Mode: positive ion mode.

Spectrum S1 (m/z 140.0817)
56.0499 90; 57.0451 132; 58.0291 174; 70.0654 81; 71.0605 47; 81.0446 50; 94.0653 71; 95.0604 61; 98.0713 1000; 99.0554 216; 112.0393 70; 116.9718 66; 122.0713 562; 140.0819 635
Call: Likely formula C6H9N3O ([M+H]+, ion C6H10N3O+). Confidence 0.84. Retention 3.7 min.
Peaks: 56.0499 C3H6N+ (C3H4N2O lost); 57.0451 C2H5N2+ (C4H5NO lost); 58.0291 C2H4NO+ (C4H6N2 lost); 70.0654 C4H8N+ (C2H2N2O lost); 71.0605 C3H7N2+ (C3H3NO lost); 81.0446 C4H5N2+ (C2H5NO lost); 95.0604 C5H7N2+ (CH3NO lost); 98.0713 C4H8N3+ (C2H2O lost); 99.0554 C4H7N2O+ (C2H3N lost); 122.0713 C6H8N3+ (H2O lost); 140.0819 C6H10N3O+ (precursor)

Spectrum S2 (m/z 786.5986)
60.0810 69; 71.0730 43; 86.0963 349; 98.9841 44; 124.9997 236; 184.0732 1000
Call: PC 36:2, C44H84NO8P, [M+H]+; phosphatidylcholine by its class-specific fragments. Only the total of carbons and double bonds is known. Retention 3.8 min.
Peaks: 60.0810 C3H10N+; 86.0963 C5H12N+; 98.9841 H4O4P+; 124.9997 C2H6O4P+; 184.0732 C5H15NO4P+

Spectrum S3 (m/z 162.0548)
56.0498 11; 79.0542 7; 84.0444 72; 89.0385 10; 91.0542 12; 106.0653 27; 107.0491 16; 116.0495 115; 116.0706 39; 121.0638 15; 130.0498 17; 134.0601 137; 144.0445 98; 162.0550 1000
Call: Likely formula C9H7NO2 ([M+H]+, ion C9H8NO2+). Confidence 0.88. Retention 3.8 min.
Structure candidates for C9H7NO2 [M+H]+, most likely first: 2,8-Quinolinediol, O=c1ccc2cccc(O)c2[nH]1 10%; Quinoline-4,8-diol, Oc1ccnc2c(O)cccc12 10%; 3-hydroxy-1H-quinolin-2-one, O=c1[nH]c2ccccc2cc1O 4%; 4,6-Dihydroxyquinoline, O=c1cc[nH]c2ccc(O)cc12 4%; 1,5-isoquinolinediol, O=c1[nH]ccc2c(O)cccc12 3%; none of these 69%
Peaks: 79.0542 C6H7+ (C3HNO2 lost); 89.0385 C7H5+ (C2H3NO2 lost); 91.0542 C7H7+ (C2HNO2 lost); 106.0653 C7H8N+ (C2O2 lost); 107.0491 C7H7O+ (C2HNO lost); 116.0495 C8H6N+ (CH2O2 lost); 134.0601 C8H8NO+ (CO lost); 144.0445 C9H6NO+ (H2O lost); 162.0550 C9H8NO2+ (precursor)

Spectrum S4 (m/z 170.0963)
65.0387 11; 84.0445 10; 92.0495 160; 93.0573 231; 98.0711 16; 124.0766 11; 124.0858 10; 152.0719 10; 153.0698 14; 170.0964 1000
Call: Composition C12H12N+; not identified further. Class: Benzene and substituted derivatives. Confidence 1.00. Retention 3.8 min.
Peaks: 65.0387 C5H5+ (C7H7N lost); 92.0495 C6H6N+ (C6H6 lost); 93.0573 C6H7N+•; 153.0698 C12H9+ (NH3 lost); 170.0964 C12H12N+ (precursor)

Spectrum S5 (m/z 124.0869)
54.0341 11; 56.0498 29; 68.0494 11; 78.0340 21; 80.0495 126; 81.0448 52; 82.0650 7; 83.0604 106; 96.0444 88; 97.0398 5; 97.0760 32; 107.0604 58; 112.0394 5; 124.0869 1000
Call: Composition C6H10N3+; not identified further. Confidence 1.00. Retention 3.8 min.
Peaks: 54.0341 C3H4N+ (C3H6N2 lost); 56.0498 C3H6N+ (C3H4N2 lost); 68.0494 C4H6N+ (C2H4N2 lost); 78.0340 C5H4N+ (CH6N2 lost); 80.0495 C5H6N+ (CH4N2 lost); 81.0448 C4H5N2+ (C2H5N lost); 82.0650 C5H8N+ (CH2N2 lost); 83.0604 C4H7N2+ (C2H3N lost); 97.0760 C5H9N2+ (HCN lost); 107.0604 C6H7N2+ (NH3 lost); 124.0869 C6H10N3+ (precursor)

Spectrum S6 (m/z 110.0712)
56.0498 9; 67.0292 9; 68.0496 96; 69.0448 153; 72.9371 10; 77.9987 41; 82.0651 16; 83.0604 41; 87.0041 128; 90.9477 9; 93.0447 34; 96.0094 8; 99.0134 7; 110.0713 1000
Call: Composition C5H8N3+; not identified further. Confidence 1.00. Retention 3.8 min.
Peaks: 56.0498 C3H6N+ (C2H2N2 lost); 67.0292 C3H3N2+ (C2H5N lost); 68.0496 C4H6N+ (CH2N2 lost); 69.0448 C3H5N2+ (C2H3N lost); 83.0604 C4H7N2+ (HCN lost); 93.0447 C5H5N2+ (NH3 lost); 110.0713 C5H8N3+ (precursor)

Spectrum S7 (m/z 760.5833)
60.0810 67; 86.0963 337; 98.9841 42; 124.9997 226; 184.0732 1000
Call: Lipid: PC 34:1 (C42H82NO8P, [M+H]+). Only the total of carbons and double bonds is known. Retention 3.8 min.
Peaks: 60.0810 C3H10N+; 86.0963 C5H12N+; 98.9841 H4O4P+; 124.9997 C2H6O4P+; 184.0732 C5H15NO4P+

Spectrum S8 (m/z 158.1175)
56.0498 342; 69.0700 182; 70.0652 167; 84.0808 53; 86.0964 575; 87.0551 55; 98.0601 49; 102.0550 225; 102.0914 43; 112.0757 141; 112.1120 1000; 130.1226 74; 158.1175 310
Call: Likely formula C8H15NO2 ([M+H]+, ion C8H16NO2+). Confidence 0.88. Retention 3.9 min.
Structure candidates for C8H15NO2 [M+H]+, most likely first: 2-(ethenylamino)-4-methylpentanoic acid, C=CNC(CC(C)C)C(=O)O 13%; 2-methyl-4-(2-methylpropyl)-1,3-oxazolidin-5-one, CC(C)CC1NC(C)OC1=O 4%; none of these 83%
Peaks: 56.0498 C3H6N+ (C5H10O2 lost); 69.0700 C5H9+ (C3H7NO2 lost); 70.0652 C4H8N+ (C4H8O2 lost); 84.0808 C5H10N+ (C3H6O2 lost); 86.0964 C5H12N+ (C3H4O2 lost); 98.0601 C5H8NO+ (C3H8O lost); 102.0550 C4H8NO2+ (C4H8 lost); 102.0914 C5H12NO+ (C3H4O lost); 112.0757 C6H10NO+ (C2H6O lost); 112.1120 C7H14N+ (CH2O2 lost); 130.1226 C7H16NO+ (CO lost); 158.1175 C8H16NO2+ (precursor)

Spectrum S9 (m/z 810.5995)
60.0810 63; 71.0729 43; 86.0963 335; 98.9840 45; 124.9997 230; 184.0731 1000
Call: PC 38:4, C46H84NO8P, [M+H]+; phosphatidylcholine by its class-specific fragments. Retention 3.9 min.
Peaks: 60.0810 C3H10N+; 86.0963 C5H12N+; 98.9840 H4O4P+; 124.9997 C2H6O4P+; 184.0731 C5H15NO4P+

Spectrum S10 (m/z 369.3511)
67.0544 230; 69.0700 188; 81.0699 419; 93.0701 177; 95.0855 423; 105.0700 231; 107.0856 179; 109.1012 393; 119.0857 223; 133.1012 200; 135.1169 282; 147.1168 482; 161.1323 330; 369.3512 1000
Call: Composition C27H45+; not identified further. Class: Steroids and steroid derivatives. Confidence 1.00. Retention 3.9 min.
Peaks: 67.0544 C5H7+; 69.0700 C5H9+; 81.0699 C6H9+; 93.0701 C7H9+; 95.0855 C7H11+; 105.0700 C8H9+; 107.0856 C8H11+; 109.1012 C8H13+; 119.0857 C9H11+; 133.1012 C10H13+; 135.1169 C10H15+; 147.1168 C11H15+; 161.1323 C12H17+; 369.3512 C27H45+ (precursor)

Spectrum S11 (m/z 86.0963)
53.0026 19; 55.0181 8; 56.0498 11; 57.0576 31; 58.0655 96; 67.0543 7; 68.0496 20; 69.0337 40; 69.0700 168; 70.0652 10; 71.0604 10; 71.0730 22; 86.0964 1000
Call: Composition C5H12N+; not identified further. Confidence 1.00. Retention 3.9 min.
Peaks: 56.0498 C3H6N+ (C2H6 lost); 58.0655 C3H8N+ (C2H4 lost); 69.0700 C5H9+ (NH3 lost); 70.0652 C4H8N+ (CH4 lost); 86.0964 C5H12N+ (precursor)

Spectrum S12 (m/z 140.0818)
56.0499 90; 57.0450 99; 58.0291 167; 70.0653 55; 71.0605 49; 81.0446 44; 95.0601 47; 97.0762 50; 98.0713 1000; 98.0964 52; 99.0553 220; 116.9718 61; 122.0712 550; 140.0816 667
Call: Composition C6H10N3O+; not identified further. Confidence 0.99. Retention 3.9 min.
Peaks: 56.0499 C3H6N+ (C3H4N2O lost); 57.0450 C2H5N2+ (C4H5NO lost); 58.0291 C2H4NO+ (C4H6N2 lost); 70.0653 C4H8N+ (C2H2N2O lost); 71.0605 C3H7N2+ (C3H3NO lost); 81.0446 C4H5N2+ (C2H5NO lost); 95.0601 C5H7N2+ (CH3NO lost); 97.0762 C5H9N2+ (HNCO lost); 98.0713 C4H8N3+ (C2H2O lost); 99.0553 C4H7N2O+ (C2H3N lost); 122.0712 C6H8N3+ (H2O lost); 140.0816 C6H10N3O+ (precursor)

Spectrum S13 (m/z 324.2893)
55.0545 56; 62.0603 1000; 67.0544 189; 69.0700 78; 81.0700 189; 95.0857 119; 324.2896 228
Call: [M+H]+ of NAE 18:2, C20H37NO2. Confidence 0.98. Retention 3.9 min.
Peaks: 55.0545 C4H7+; 62.0603 C2H8NO+; 67.0544 C5H7+; 69.0700 C5H9+; 81.0700 C6H9+; 95.0857 C7H11+; 324.2896 C20H38NO2+ (precursor)

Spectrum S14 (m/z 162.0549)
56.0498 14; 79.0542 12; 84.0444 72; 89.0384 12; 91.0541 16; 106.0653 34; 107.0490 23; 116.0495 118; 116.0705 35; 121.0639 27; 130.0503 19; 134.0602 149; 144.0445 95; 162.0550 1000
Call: Likely formula C9H7NO2 ([M+H]+, ion C9H8NO2+). Confidence 0.86. Retention 4.0 min.
Structure candidates for C9H7NO2 [M+H]+, most likely first: 2,8-Quinolinediol, O=c1ccc2cccc(O)c2[nH]1 10%; Quinoline-4,8-diol, Oc1ccnc2c(O)cccc12 10%; 3-hydroxy-1H-quinolin-2-one, O=c1[nH]c2ccccc2cc1O 4%; 4,6-Dihydroxyquinoline, O=c1cc[nH]c2ccc(O)cc12 4%; 1,5-isoquinolinediol, O=c1[nH]ccc2c(O)cccc12 3%; none of these 69%
Peaks: 79.0542 C6H7+ (C3HNO2 lost); 89.0384 C7H5+ (C2H3NO2 lost); 91.0541 C7H7+ (C2HNO2 lost); 106.0653 C7H8N+ (C2O2 lost); 107.0490 C7H7O+ (C2HNO lost); 116.0495 C8H6N+ (CH2O2 lost); 134.0602 C8H8NO+ (CO lost); 144.0445 C9H6NO+ (H2O lost); 162.0550 C9H8NO2+ (precursor)

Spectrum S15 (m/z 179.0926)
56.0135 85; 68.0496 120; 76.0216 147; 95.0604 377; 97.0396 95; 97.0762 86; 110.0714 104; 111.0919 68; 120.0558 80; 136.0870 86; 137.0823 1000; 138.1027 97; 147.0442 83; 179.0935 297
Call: Composition C8H11N4O+; not identified further. Confidence 0.95. Retention 4.0 min.
Peaks: 56.0135 C2H2NO+ (C6H9N3 lost); 68.0496 C4H6N+ (C4H5N3O lost); 95.0604 C5H7N2+ (C3H4N2O lost); 97.0396 C4H5N2O+ (C4H6N2 lost); 97.0762 C5H9N2+ (C3H2N2O lost); 110.0714 C5H8N3+ (C3H3NO lost); 111.0919 C6H11N2+ (C2N2O lost); 120.0558 C6H6N3+ (C2H5NO lost); 136.0870 C7H10N3+ (HNCO lost); 137.0823 C6H9N4+ (C2H2O lost); 179.0935 C8H11N4O+ (precursor)

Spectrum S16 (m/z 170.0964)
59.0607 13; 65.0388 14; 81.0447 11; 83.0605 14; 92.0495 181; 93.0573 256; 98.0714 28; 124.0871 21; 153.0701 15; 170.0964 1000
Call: Composition C12H12N+; not identified further. Class: Benzene and substituted derivatives. Confidence 1.00. Retention 4.0 min.
Peaks: 65.0388 C5H5+ (C7H7N lost); 92.0495 C6H6N+ (C6H6 lost); 93.0573 C6H7N+•; 153.0701 C12H9+ (NH3 lost); 170.0964 C12H12N+ (precursor)

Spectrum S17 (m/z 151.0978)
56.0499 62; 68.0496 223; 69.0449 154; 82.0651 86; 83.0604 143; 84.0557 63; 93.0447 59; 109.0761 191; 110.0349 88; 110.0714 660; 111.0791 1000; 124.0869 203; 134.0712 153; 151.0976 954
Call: Composition C7H11N4+; not identified further. Confidence 0.99. Retention 4.0 min.
Peaks: 56.0499 C3H6N+ (C4H5N3 lost); 68.0496 C4H6N+ (C3H5N3 lost); 69.0449 C3H5N2+ (C4H6N2 lost); 82.0651 C5H8N+ (C2H3N3 lost); 83.0604 C4H7N2+ (C3H4N2 lost); 84.0557 C3H6N3+ (C4H5N lost); 93.0447 C5H5N2+ (C2H6N2 lost); 109.0761 C6H9N2+ (CH2N2 lost); 110.0714 C5H8N3+ (C2H3N lost); 124.0869 C6H10N3+ (HCN lost); 134.0712 C7H8N3+ (NH3 lost); 151.0976 C7H11N4+ (precursor)

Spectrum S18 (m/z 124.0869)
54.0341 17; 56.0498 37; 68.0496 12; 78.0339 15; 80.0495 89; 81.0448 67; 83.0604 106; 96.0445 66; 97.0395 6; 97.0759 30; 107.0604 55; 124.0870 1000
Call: Composition C6H10N3+; not identified further. Confidence 1.00. Retention 4.0 min.
Peaks: 54.0341 C3H4N+ (C3H6N2 lost); 56.0498 C3H6N+ (C3H4N2 lost); 68.0496 C4H6N+ (C2H4N2 lost); 78.0339 C5H4N+ (CH6N2 lost); 80.0495 C5H6N+ (CH4N2 lost); 81.0448 C4H5N2+ (C2H5N lost); 83.0604 C4H7N2+ (C2H3N lost); 97.0759 C5H9N2+ (HCN lost); 107.0604 C6H7N2+ (NH3 lost); 124.0870 C6H10N3+ (precursor)

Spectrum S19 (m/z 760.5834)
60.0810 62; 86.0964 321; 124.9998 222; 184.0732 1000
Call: phosphatidylcholine; PC 34:1; C42H82NO8P; [M+H]+. Sum composition; the individual chains are not resolved. Retention 4.0 min.
Peaks: 60.0810 C3H10N+; 86.0964 C5H12N+; 124.9998 C2H6O4P+; 184.0732 C5H15NO4P+

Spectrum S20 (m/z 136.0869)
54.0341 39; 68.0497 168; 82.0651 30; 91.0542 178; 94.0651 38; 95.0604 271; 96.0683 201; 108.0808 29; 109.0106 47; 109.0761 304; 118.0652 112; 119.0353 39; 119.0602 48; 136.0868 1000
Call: Composition C7H10N3+; not identified further. Confidence 1.00. Retention 4.0 min.
Peaks: 54.0341 C3H4N+ (C4H6N2 lost); 68.0497 C4H6N+ (C3H4N2 lost); 82.0651 C5H8N+ (C2H2N2 lost); 94.0651 C6H8N+ (CH2N2 lost); 95.0604 C5H7N2+ (C2H3N lost); 109.0761 C6H9N2+ (HCN lost); 119.0602 C7H7N2+ (NH3 lost); 136.0868 C7H10N3+ (precursor)

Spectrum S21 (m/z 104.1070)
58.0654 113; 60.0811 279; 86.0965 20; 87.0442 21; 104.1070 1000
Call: Composition C5H14NO+; not identified further. Class: Organonitrogen compounds. Confidence 1.00. Retention 4.0 min.
Peaks: 58.0654 C3H8N+ (C2H6O lost); 60.0811 C3H10N+ (C2H4O lost); 86.0965 C5H12N+ (H2O lost); 104.1070 C5H14NO+ (precursor)

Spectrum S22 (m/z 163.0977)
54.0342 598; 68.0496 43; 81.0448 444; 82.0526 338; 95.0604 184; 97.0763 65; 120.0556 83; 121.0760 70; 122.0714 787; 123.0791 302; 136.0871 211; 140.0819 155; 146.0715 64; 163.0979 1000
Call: Composition C8H11N4+; not identified further. Confidence 1.00. Retention 4.1 min.
Peaks: 54.0342 C3H4N+ (C5H7N3 lost); 68.0496 C4H6N+ (C4H5N3 lost); 81.0448 C4H5N2+ (C4H6N2 lost); 95.0604 C5H7N2+ (C3H4N2 lost); 97.0763 C5H9N2+ (C3H2N2 lost); 120.0556 C6H6N3+ (C2H5N lost); 121.0760 C7H9N2+ (CH2N2 lost); 122.0714 C6H8N3+ (C2H3N lost); 123.0791 C6H9N3+•; 136.0871 C7H10N3+ (HCN lost); 146.0715 C8H8N3+ (NH3 lost); 163.0979 C8H11N4+ (precursor)

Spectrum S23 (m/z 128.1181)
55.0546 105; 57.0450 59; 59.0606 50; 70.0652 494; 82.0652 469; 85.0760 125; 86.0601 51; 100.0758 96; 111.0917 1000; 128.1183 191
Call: Likely formula C6H13N3 ([M+H]+, ion C6H14N3+). Confidence 0.89. Retention 4.1 min.
Structure candidates for C6H13N3 [M+H]+, most likely first: 2-(2-methyl-4,5-dihydroimidazol-1-yl)ethanamine, CC1=NCCN1CCN 23%; (2-methyl-1,4,5,6-tetrahydropyrimidin-6-yl)methanamine, CC1=NCCC(CN)N1 6%; 2,6-dimethyl-1,4,5,6-tetrahydropyrimidin-4-amine, CC1=NC(N)CC(C)N1 4%; none of these 67%
Peaks: 55.0546 C4H7+ (C2H7N3 lost); 57.0450 C2H5N2+ (C4H9N lost); 59.0606 C2H7N2+ (C4H7N lost); 70.0652 C4H8N+ (C2H6N2 lost); 82.0652 C5H8N+ (CH6N2 lost); 85.0760 C4H9N2+ (C2H5N lost); 111.0917 C6H11N2+ (NH3 lost); 128.1183 C6H14N3+ (precursor)

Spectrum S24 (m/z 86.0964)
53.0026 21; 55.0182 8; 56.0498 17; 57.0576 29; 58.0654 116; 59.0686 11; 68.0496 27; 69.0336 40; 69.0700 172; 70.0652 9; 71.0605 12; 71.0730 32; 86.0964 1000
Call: Composition C5H12N+; not identified further. Confidence 1.00. Retention 4.1 min.
Peaks: 56.0498 C3H6N+ (C2H6 lost); 58.0654 C3H8N+ (C2H4 lost); 69.0700 C5H9+ (NH3 lost); 70.0652 C4H8N+ (CH4 lost); 86.0964 C5H12N+ (precursor)

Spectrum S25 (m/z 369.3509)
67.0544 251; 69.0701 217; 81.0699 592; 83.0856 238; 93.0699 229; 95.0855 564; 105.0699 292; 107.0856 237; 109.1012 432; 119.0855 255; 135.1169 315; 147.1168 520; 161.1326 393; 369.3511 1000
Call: Composition C27H45+; not identified further. Class: Steroids and steroid derivatives. Confidence 1.00. Retention 4.1 min.
Peaks: 67.0544 C5H7+; 69.0701 C5H9+; 81.0699 C6H9+; 83.0856 C6H11+; 93.0699 C7H9+; 95.0855 C7H11+; 105.0699 C8H9+; 107.0856 C8H11+; 109.1012 C8H13+; 119.0855 C9H11+; 135.1169 C10H15+; 147.1168 C11H15+; 161.1326 C12H17+; 369.3511 C27H45+ (precursor)

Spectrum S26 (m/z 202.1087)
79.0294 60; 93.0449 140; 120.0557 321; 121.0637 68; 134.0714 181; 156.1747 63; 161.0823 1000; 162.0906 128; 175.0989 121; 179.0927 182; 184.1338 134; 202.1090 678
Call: Composition C10H12N5+; not identified further. Confidence 0.99. Retention 4.2 min.
Peaks: 79.0294 C4H3N2+ (C6H9N3 lost); 93.0449 C5H5N2+ (C5H7N3 lost); 120.0557 C6H6N3+ (C4H6N2 lost); 134.0714 C7H8N3+ (C3H4N2 lost); 161.0823 C8H9N4+ (C2H3N lost); 162.0906 C8H10N4+•; 202.1090 C10H12N5+ (precursor)

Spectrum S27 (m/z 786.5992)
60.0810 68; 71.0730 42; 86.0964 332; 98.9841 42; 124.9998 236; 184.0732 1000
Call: [M+H]+ of PC 36:2, C44H84NO8P (rule-based lipid annotation). Only the total of carbons and double bonds is known. Retention 4.2 min.
Peaks: 60.0810 C3H10N+; 86.0964 C5H12N+; 98.9841 H4O4P+; 124.9998 C2H6O4P+; 184.0732 C5H15NO4P+

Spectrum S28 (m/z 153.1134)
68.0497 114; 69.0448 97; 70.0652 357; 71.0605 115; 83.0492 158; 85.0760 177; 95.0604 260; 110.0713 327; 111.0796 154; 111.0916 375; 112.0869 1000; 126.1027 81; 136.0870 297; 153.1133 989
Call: Composition C7H13N4+; not identified further. Confidence 0.99. Retention 4.2 min.
Peaks: 68.0497 C4H6N+ (C3H7N3 lost); 69.0448 C3H5N2+ (C4H8N2 lost); 70.0652 C4H8N+ (C3H5N3 lost); 71.0605 C3H7N2+ (C4H6N2 lost); 85.0760 C4H9N2+ (C3H4N2 lost); 95.0604 C5H7N2+ (C2H6N2 lost); 110.0713 C5H8N3+ (C2H5N lost); 111.0916 C6H11N2+ (CH2N2 lost); 112.0869 C5H10N3+ (C2H3N lost); 126.1027 C6H12N3+ (HCN lost); 136.0870 C7H10N3+ (NH3 lost); 153.1133 C7H13N4+ (precursor)

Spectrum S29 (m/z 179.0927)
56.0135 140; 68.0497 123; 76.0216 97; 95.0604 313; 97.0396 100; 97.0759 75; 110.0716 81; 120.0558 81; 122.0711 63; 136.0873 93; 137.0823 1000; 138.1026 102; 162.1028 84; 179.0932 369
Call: Best ion formula, uncertain: C8H11N4O+. Confidence 0.57. Retention 4.2 min.
Peaks: 56.0135 C2H2NO+ (C6H9N3 lost); 68.0497 C4H6N+ (C4H5N3O lost); 95.0604 C5H7N2+ (C3H4N2O lost); 97.0396 C4H5N2O+ (C4H6N2 lost); 97.0759 C5H9N2+ (C3H2N2O lost); 110.0716 C5H8N3+ (C3H3NO lost); 120.0558 C6H6N3+ (C2H5NO lost); 122.0711 C6H8N3+ (C2H3NO lost); 136.0873 C7H10N3+ (HNCO lost); 137.0823 C6H9N4+ (C2H2O lost); 179.0932 C8H11N4O+ (precursor)

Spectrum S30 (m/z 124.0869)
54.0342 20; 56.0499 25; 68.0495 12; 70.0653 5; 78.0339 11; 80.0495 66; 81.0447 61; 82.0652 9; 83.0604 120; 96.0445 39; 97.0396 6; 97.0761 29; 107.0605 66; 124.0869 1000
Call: Composition C6H10N3+; not identified further. Confidence 1.00. Retention 4.2 min.
Peaks: 54.0342 C3H4N+ (C3H6N2 lost); 56.0499 C3H6N+ (C3H4N2 lost); 68.0495 C4H6N+ (C2H4N2 lost); 70.0653 C4H8N+ (C2H2N2 lost); 78.0339 C5H4N+ (CH6N2 lost); 80.0495 C5H6N+ (CH4N2 lost); 81.0447 C4H5N2+ (C2H5N lost); 82.0652 C5H8N+ (CH2N2 lost); 83.0604 C4H7N2+ (C2H3N lost); 97.0761 C5H9N2+ (HCN lost); 107.0605 C6H7N2+ (NH3 lost); 124.0869 C6H10N3+ (precursor)

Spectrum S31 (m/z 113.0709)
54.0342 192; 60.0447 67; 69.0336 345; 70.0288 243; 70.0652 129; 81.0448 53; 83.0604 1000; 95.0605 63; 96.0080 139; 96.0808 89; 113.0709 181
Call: Likely formula C5H8N2O ([M+H]+, ion C5H9N2O+). Confidence 0.73. Retention 4.2 min.
Structure candidates for C5H8N2O [M+H]+, most likely first: 2H-pyrimidin-1-ylmethanol, OCN1C=CC=NC1 13%; none of these 87%
Peaks: 54.0342 C3H4N+ (C2H5NO lost); 60.0447 C2H6NO+ (C3H3N lost); 69.0336 C4H5O+ (CH4N2 lost); 70.0288 C3H4NO+ (C2H5N lost); 70.0652 C4H8N+ (HNCO lost); 81.0448 C4H5N2+ (CH4O lost); 83.0604 C4H7N2+ (CH2O lost); 95.0605 C5H7N2+ (H2O lost); 113.0709 C5H9N2O+ (precursor)

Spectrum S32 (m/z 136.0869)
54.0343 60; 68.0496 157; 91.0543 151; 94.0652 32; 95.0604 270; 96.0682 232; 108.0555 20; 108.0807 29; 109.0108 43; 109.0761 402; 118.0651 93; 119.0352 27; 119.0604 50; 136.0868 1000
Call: Composition C7H10N3+; not identified further. Confidence 1.00. Retention 4.2 min.
Peaks: 54.0343 C3H4N+ (C4H6N2 lost); 68.0496 C4H6N+ (C3H4N2 lost); 94.0652 C6H8N+ (CH2N2 lost); 95.0604 C5H7N2+ (C2H3N lost); 108.0555 C5H6N3+ (C2H4 lost); 109.0761 C6H9N2+ (HCN lost); 119.0604 C7H7N2+ (NH3 lost); 136.0868 C7H10N3+ (precursor)

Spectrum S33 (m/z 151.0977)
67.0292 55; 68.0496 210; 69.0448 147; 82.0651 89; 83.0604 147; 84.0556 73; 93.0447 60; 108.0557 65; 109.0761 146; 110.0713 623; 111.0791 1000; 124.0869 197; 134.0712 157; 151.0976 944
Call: Composition C7H11N4+; not identified further. Confidence 0.99. Retention 4.2 min.
Peaks: 67.0292 C3H3N2+ (C4H8N2 lost); 68.0496 C4H6N+ (C3H5N3 lost); 69.0448 C3H5N2+ (C4H6N2 lost); 82.0651 C5H8N+ (C2H3N3 lost); 83.0604 C4H7N2+ (C3H4N2 lost); 84.0556 C3H6N3+ (C4H5N lost); 93.0447 C5H5N2+ (C2H6N2 lost); 108.0557 C5H6N3+ (C2H5N lost); 109.0761 C6H9N2+ (CH2N2 lost); 110.0713 C5H8N3+ (C2H3N lost); 124.0869 C6H10N3+ (HCN lost); 134.0712 C7H8N3+ (NH3 lost); 151.0976 C7H11N4+ (precursor)

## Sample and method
Sample origin: Mus musculus
MS platform: Q Exactive
Material: colon contents
Method: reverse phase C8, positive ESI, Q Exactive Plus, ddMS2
Time: 12 days post infection
Treatment: uninfected control
Study: Mice GIMap Large-Intestine Positive
